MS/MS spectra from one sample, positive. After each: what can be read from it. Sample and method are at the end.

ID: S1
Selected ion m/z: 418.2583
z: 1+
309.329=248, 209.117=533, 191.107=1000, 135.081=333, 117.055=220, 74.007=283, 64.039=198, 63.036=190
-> Likely formula C24H32O5 ([M+NH4]+, ion C24H36NO5+). Likely class: Benzene and substituted derivatives. Eluted at 149 s.
Candidates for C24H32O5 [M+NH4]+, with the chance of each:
  CCCOCC(O)COc1ccc(C(C)(C)c2ccc(OCC3CO3)cc2)cc1, p=0.27
  CC(C)OCC(O)COc1ccc(C(C)(C)c2ccc(OCC3CO3)cc2)cc1 (in silico), p=0.16
  something else, p=0.57
Assigned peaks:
  209.117: C12H17O3+
  191.107: C12H15O2+
  135.081: C9H11O+
  117.055: C5H9O3+

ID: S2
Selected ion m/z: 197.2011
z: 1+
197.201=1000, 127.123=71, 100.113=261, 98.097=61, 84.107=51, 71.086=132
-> The ion is C12H25N2+. Eluted at 153 s.
Assigned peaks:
  197.201: C12H25N2+ (precursor)
  127.123: C7H15N2+ (loss of C5H10)
  100.113: C6H14N+ (loss of C6H11N)
  98.097: C6H12N+ (loss of C6H13N)
  71.086: C5H11+

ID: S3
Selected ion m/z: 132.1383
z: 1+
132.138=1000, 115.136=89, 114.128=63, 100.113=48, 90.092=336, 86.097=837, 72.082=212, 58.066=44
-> The ion is C7H18NO+. Likely class: Organonitrogen compounds. Eluted at 153 s.
Assigned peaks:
  132.138: C7H18NO+ (precursor)
  114.128: C7H16N+ (loss of H2O)
  100.113: C6H14N+ (loss of CH4O)
  90.092: C4H12NO+ (loss of C3H6)
  86.097: C5H12N+ (loss of C2H6O)
  72.082: C4H10N+ (loss of C3H8O)
  58.066: C3H8N+ (loss of C4H10O)

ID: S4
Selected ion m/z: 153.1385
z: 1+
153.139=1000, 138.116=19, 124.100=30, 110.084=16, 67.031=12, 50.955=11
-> The ion is C9H17N2+. Eluted at 156 s.

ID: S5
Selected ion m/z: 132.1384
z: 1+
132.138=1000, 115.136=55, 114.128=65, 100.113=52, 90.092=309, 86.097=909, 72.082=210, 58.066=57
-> The ion is C7H18NO+. Likely class: Organonitrogen compounds. Eluted at 163 s.
Assigned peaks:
  132.138: C7H18NO+ (precursor)
  114.128: C7H16N+ (loss of H2O)
  100.113: C6H14N+ (loss of CH4O)
  90.092: C4H12NO+ (loss of C3H6)
  86.097: C5H12N+ (loss of C2H6O)
  72.082: C4H10N+ (loss of C3H8O)
  58.066: C3H8N+ (loss of C4H10O)

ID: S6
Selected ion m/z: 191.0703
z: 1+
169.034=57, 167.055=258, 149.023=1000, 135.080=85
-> The ion is C11H11O3+. Eluted at 169 s.
Candidates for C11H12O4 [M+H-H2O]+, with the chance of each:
  2-propoxycarbonylbenzoic acid, CCCOC(=O)c1ccccc1C(=O)O, p=0.40
  something else, p=0.60
Assigned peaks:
  149.023: C8H5O3+ (loss of C3H6)
  135.080: C9H11O+ (loss of C2O2)

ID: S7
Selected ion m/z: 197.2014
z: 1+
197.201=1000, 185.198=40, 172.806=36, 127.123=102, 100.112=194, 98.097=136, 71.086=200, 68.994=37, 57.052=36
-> The ion is C12H25N2+. Eluted at 172 s.
Assigned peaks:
  197.201: C12H25N2+ (precursor)
  127.123: C7H15N2+ (loss of C5H10)
  100.112: C6H14N+ (loss of C6H11N)
  98.097: C6H12N+ (loss of C6H13N)
  71.086: C5H11+

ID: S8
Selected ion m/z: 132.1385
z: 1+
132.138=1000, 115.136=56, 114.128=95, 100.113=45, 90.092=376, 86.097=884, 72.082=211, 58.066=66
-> Likely formula C7H17NO ([M+H]+, ion C7H18NO+). Likely class: Organonitrogen compounds. Eluted at 172 s.
Candidates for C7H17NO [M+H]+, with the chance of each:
  N-methyl-N-propylpropan-1-amine oxide, CCC[N+](C)([O-])CCC (in silico), p=0.13
  something else, p=0.87
Assigned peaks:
  132.138: C7H18NO+ (precursor)
  114.128: C7H16N+ (loss of H2O)
  100.113: C6H14N+ (loss of CH4O)
  90.092: C4H12NO+ (loss of C3H6)
  86.097: C5H12N+ (loss of C2H6O)
  72.082: C4H10N+ (loss of C3H8O)
  58.066: C3H8N+ (loss of C4H10O)

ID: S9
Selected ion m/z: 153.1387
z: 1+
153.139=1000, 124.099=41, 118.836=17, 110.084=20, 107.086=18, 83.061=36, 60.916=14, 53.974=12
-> The ion is C9H17N2+. Eluted at 174 s.
Assigned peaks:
  153.139: C9H17N2+ (precursor)
  107.086: C8H11+ (loss of CH6N2)
  83.061: C4H7N2+ (loss of C5H10)

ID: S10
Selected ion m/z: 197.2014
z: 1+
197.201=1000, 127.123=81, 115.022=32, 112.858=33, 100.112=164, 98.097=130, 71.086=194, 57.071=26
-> The ion is C12H25N2+. Eluted at 181 s.
Assigned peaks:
  197.201: C12H25N2+ (precursor)
  127.123: C7H15N2+ (loss of C5H10)
  100.112: C6H14N+ (loss of C6H11N)
  98.097: C6H12N+ (loss of C6H13N)
  71.086: C5H11+
  57.071: C4H9+

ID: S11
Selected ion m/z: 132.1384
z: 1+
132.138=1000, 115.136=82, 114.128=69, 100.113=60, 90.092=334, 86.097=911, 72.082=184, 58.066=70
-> The ion is C7H18NO+. Likely class: Organonitrogen compounds. Eluted at 181 s.
Assigned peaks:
  132.138: C7H18NO+ (precursor)
  114.128: C7H16N+ (loss of H2O)
  100.113: C6H14N+ (loss of CH4O)
  90.092: C4H12NO+ (loss of C3H6)
  86.097: C5H12N+ (loss of C2H6O)
  72.082: C4H10N+ (loss of C3H8O)
  58.066: C3H8N+ (loss of C4H10O)

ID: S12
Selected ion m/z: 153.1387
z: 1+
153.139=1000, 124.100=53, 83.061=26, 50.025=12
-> The ion is C9H17N2+. Eluted at 183 s.
Assigned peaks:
  153.139: C9H17N2+ (precursor)
  83.061: C4H7N2+ (loss of C5H10)

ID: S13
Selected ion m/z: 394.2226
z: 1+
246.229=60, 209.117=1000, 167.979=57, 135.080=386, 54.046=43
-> C21H28O6, seen as [M+NH4]+; assigned to Bisphenol A bis(2,3-dihydroxypropyl) ether, CC(C)(c1ccc(OCC(O)CO)cc1)c1ccc(OCC(O)CO)cc1. Likely class: Benzene and substituted derivatives. Eluted at 184 s.
Candidates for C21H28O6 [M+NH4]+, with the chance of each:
  Bisphenol A bis(2,3-dihydroxypropyl) ether, CC(C)(c1ccc(OCC(O)CO)cc1)c1ccc(OCC(O)CO)cc1, p=0.90
  something else, p=0.10
Assigned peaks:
  209.117: C12H17O3+ (*C(C)(C)c1ccc(OCC(O)CO)cc1)
  135.080: C9H11O+

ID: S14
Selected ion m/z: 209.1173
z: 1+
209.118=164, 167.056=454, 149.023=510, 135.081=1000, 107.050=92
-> The ion is C12H17O3+. Possibly formed in the source. Eluted at 185 s.
Assigned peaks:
  209.118: C12H17O3+ (precursor)
  135.081: C9H11O+ (loss of C3H6O2)
  107.050: C7H7O+

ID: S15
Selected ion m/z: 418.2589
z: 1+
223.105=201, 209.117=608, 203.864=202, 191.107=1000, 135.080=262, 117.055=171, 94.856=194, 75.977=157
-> Likely formula C24H32O5 ([M+NH4]+, ion C24H36NO5+). Likely class: Benzene and substituted derivatives. Eluted at 187 s.
Candidates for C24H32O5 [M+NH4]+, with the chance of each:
  CCCOCC(O)COc1ccc(C(C)(C)c2ccc(OCC3CO3)cc2)cc1, p=0.27
  CC(C)OCC(O)COc1ccc(C(C)(C)c2ccc(OCC3CO3)cc2)cc1 (in silico), p=0.16
  something else, p=0.57
Assigned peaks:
  209.117: C12H17O3+
  191.107: C12H15O2+
  135.080: C9H11O+
  117.055: C5H9O3+

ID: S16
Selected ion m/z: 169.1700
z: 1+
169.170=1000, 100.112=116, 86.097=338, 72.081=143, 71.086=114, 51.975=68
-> The ion is C10H21N2+. Eluted at 190 s.
Assigned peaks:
  169.170: C10H21N2+ (precursor)
  100.112: C6H14N+ (loss of C4H7N)
  86.097: C5H12N+ (loss of C5H9N)
  72.081: C4H10N+ (loss of C6H11N)
  71.086: C5H11+ (loss of C5H10N2)

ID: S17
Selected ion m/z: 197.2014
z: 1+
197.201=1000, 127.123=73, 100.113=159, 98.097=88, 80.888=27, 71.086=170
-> The ion is C12H25N2+. Eluted at 190 s.
Assigned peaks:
  197.201: C12H25N2+ (precursor)
  127.123: C7H15N2+ (loss of C5H10)
  100.113: C6H14N+ (loss of C6H11N)
  98.097: C6H12N+ (loss of C6H13N)
  71.086: C5H11+

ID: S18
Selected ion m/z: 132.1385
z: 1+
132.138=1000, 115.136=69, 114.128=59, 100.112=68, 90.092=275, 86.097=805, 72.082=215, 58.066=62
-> The ion is C7H18NO+. Likely class: Organonitrogen compounds. Eluted at 191 s.
Assigned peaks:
  132.138: C7H18NO+ (precursor)
  114.128: C7H16N+ (loss of H2O)
  100.112: C6H14N+ (loss of CH4O)
  90.092: C4H12NO+ (loss of C3H6)
  86.097: C5H12N+ (loss of C2H6O)
  72.082: C4H10N+ (loss of C3H8O)
  58.066: C3H8N+ (loss of C4H10O)

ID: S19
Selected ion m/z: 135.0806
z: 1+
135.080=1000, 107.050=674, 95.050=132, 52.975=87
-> The ion is C9H11O+. Eluted at 191 s.
Candidates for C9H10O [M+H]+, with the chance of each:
  3-methyl-2-oxabicyclo[3.3.1]nona-1(8),5(9),6-triene, CC1Cc2cccc(c2)O1, p=0.28
  anol, CC=Cc1ccc(O)cc1, p=0.11
  3-ethoxybicyclo[3.2.0]hepta-1,3,5-triene, CCOC1=CC2=CCC2=C1, p=0.09
  2-ethoxybicyclo[4.1.0]hepta-1(6),2,4-triene, CCOc1cccc2c1C2, p=0.06
  Chavicol, C=CCc1ccc(O)cc1, p=0.06
  something else, p=0.40
Assigned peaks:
  135.080: C9H11O+ (precursor)
  107.050: C7H7O+ (loss of C2H4)
  95.050: C6H7O+ (loss of C3H4)

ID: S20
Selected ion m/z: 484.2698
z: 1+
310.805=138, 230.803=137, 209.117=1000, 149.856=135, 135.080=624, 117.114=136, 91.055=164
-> Likely formula C28H34O6 ([M+NH4]+, ion C28H38NO6+). Likely class: Benzene and substituted derivatives. Eluted at 193 s.
Candidates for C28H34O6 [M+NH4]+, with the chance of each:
  CC(C)(c1ccc(OCC(O)CO)cc1)c1ccc(OCC(O)COCc2ccccc2)cc1 (in silico), p=0.22
  something else, p=0.78
Assigned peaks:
  209.117: C12H17O3+
  135.080: C9H11O+
  91.055: C7H7+

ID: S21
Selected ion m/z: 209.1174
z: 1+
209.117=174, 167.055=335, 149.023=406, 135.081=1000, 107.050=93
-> The ion is C12H17O3+. Possibly formed in the source. Eluted at 194 s.
Assigned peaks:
  209.117: C12H17O3+ (precursor)
  135.081: C9H11O+ (loss of C3H6O2)
  107.050: C7H7O+

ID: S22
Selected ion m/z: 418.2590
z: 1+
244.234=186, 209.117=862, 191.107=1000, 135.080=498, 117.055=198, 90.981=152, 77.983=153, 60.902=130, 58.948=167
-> Likely formula C24H32O5 ([M+NH4]+, ion C24H36NO5+). Likely class: Benzene and substituted derivatives. Eluted at 196 s.
Candidates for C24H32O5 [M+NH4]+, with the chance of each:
  CCCOCC(O)COc1ccc(C(C)(C)c2ccc(OCC3CO3)cc2)cc1, p=0.27
  CC(C)OCC(O)COc1ccc(C(C)(C)c2ccc(OCC3CO3)cc2)cc1 (in silico), p=0.16
  something else, p=0.57
Assigned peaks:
  209.117: C12H17O3+
  191.107: C12H15O2+
  135.080: C9H11O+
  117.055: C5H9O3+

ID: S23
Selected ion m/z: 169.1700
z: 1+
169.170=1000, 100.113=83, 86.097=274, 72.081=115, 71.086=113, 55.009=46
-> The ion is C10H21N2+. Eluted at 199 s.
Assigned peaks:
  169.170: C10H21N2+ (precursor)
  100.113: C6H14N+ (loss of C4H7N)
  86.097: C5H12N+ (loss of C5H9N)
  72.081: C4H10N+ (loss of C6H11N)
  71.086: C5H11+ (loss of C5H10N2)

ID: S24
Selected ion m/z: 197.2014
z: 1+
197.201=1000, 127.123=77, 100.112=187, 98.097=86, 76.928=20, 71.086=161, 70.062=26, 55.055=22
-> The ion is C12H25N2+. Eluted at 200 s.
Assigned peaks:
  197.201: C12H25N2+ (precursor)
  127.123: C7H15N2+ (loss of C5H10)
  100.112: C6H14N+ (loss of C6H11N)
  98.097: C6H12N+ (loss of C6H13N)
  71.086: C5H11+
  55.055: C4H7+

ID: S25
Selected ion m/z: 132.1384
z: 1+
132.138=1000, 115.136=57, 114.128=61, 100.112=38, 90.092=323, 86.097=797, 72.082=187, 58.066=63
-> The ion is C7H18NO+. Likely class: Organonitrogen compounds. Eluted at 200 s.
Assigned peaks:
  132.138: C7H18NO+ (precursor)
  114.128: C7H16N+ (loss of H2O)
  100.112: C6H14N+ (loss of CH4O)
  90.092: C4H12NO+ (loss of C3H6)
  86.097: C5H12N+ (loss of C2H6O)
  72.082: C4H10N+ (loss of C3H8O)
  58.066: C3H8N+ (loss of C4H10O)

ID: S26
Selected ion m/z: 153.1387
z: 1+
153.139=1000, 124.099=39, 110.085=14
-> The ion is C9H17N2+. Eluted at 201 s.

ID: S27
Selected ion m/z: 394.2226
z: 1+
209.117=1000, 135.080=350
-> C21H28O6, seen as [M+NH4]+; assigned to Bisphenol A bis(2,3-dihydroxypropyl) ether, CC(C)(c1ccc(OCC(O)CO)cc1)c1ccc(OCC(O)CO)cc1. Likely class: Benzene and substituted derivatives. Eluted at 202 s.
Candidates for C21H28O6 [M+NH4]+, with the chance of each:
  Bisphenol A bis(2,3-dihydroxypropyl) ether, CC(C)(c1ccc(OCC(O)CO)cc1)c1ccc(OCC(O)CO)cc1, p=0.96
  something else, p=0.04
Assigned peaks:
  209.117: C12H17O3+ (*C(C)(C)c1ccc(OCC(O)CO)cc1)
  135.080: C9H11O+

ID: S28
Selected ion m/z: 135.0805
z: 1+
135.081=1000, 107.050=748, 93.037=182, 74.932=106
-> The ion is C9H11O+. Eluted at 203 s.
Candidates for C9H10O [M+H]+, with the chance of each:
  Chavicol, C=CCc1ccc(O)cc1, p=0.05
  3-methyl-2-oxabicyclo[3.3.1]nona-1(8),5(9),6-triene, CC1Cc2cccc(c2)O1, p=0.05
  2-allylphenol, C=CCc1ccccc1O, p=0.04
  Chromane, c1ccc2c(c1)CCCO2, p=0.03
  2-propyl-7-oxabicyclo[4.1.0]hepta-1,3,5-triene, CCCc1cccc2c1O2, p=0.03
  something else, p=0.80
Assigned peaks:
  135.081: C9H11O+ (precursor)
  107.050: C7H7O+ (loss of C2H4)

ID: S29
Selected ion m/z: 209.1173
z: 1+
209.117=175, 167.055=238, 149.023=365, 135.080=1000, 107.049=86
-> The ion is C12H17O3+. Possibly formed in the source. Eluted at 203 s.
Assigned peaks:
  209.117: C12H17O3+ (precursor)
  135.080: C9H11O+ (loss of C3H6O2)
  107.049: C7H7O+

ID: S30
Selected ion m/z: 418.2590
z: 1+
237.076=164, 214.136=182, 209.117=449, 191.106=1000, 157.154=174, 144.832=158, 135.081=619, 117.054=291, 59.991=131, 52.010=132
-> Likely formula C24H32O5 ([M+NH4]+, ion C24H36NO5+). Likely class: Benzene and substituted derivatives. Eluted at 205 s.
Candidates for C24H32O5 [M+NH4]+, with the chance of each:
  CCCOCC(O)COc1ccc(C(C)(C)c2ccc(OCC3CO3)cc2)cc1, p=0.27
  CC(C)OCC(O)COc1ccc(C(C)(C)c2ccc(OCC3CO3)cc2)cc1 (in silico), p=0.16
  something else, p=0.57
Assigned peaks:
  237.076: C12H13O5+
  214.136: C15H18O+•
  209.117: C12H17O3+
  191.106: C12H15O2+
  135.081: C9H11O+
  117.054: C5H9O3+

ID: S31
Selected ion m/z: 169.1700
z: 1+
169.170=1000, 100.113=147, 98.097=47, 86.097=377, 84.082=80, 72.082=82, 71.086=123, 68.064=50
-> The ion is C10H21N2+. Eluted at 208 s.
Assigned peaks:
  169.170: C10H21N2+ (precursor)
  100.113: C6H14N+ (loss of C4H7N)
  98.097: C6H12N+ (loss of C4H9N)
  86.097: C5H12N+ (loss of C5H9N)
  84.082: C5H10N+ (loss of C5H11N)
  72.082: C4H10N+ (loss of C6H11N)
  71.086: C5H11+ (loss of C5H10N2)

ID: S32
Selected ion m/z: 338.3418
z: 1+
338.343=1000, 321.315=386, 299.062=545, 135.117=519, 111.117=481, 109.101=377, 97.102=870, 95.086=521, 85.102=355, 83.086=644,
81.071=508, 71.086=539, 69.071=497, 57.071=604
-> Lipid FA 22:1 amide (C22H43NO, [M+H]+); chains and positions are not fixed. Eluted at 208 s.
Assigned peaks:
  338.343: C22H44NO+ (precursor)
  321.315: C22H41O+ (loss of NH3)
  135.117: C10H15+
  111.117: C8H15+
  109.101: C8H13+
  97.102: C7H13+
  95.086: C7H11+
  85.102: C6H13+
  83.086: C6H11+
  81.071: C6H9+
  71.086: C5H11+
  69.071: C5H9+
  57.071: C4H9+

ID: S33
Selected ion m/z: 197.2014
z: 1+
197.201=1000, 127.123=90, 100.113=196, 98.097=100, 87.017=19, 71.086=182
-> The ion is C12H25N2+. Eluted at 209 s.
Assigned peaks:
  197.201: C12H25N2+ (precursor)
  127.123: C7H15N2+ (loss of C5H10)
  100.113: C6H14N+ (loss of C6H11N)
  98.097: C6H12N+ (loss of C6H13N)
  71.086: C5H11+

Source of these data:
Organism or sample type: Homo sapiens
Mass spectrometer: Thermo Scientific Q Exactive Orbitrap
Clinical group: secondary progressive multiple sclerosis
Method: lipidomics positive mode
Time: 1 month after transplantation
Treatment: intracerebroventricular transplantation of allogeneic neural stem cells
Material: cerebrospinal fluid
Run details: time group: FU1
Project: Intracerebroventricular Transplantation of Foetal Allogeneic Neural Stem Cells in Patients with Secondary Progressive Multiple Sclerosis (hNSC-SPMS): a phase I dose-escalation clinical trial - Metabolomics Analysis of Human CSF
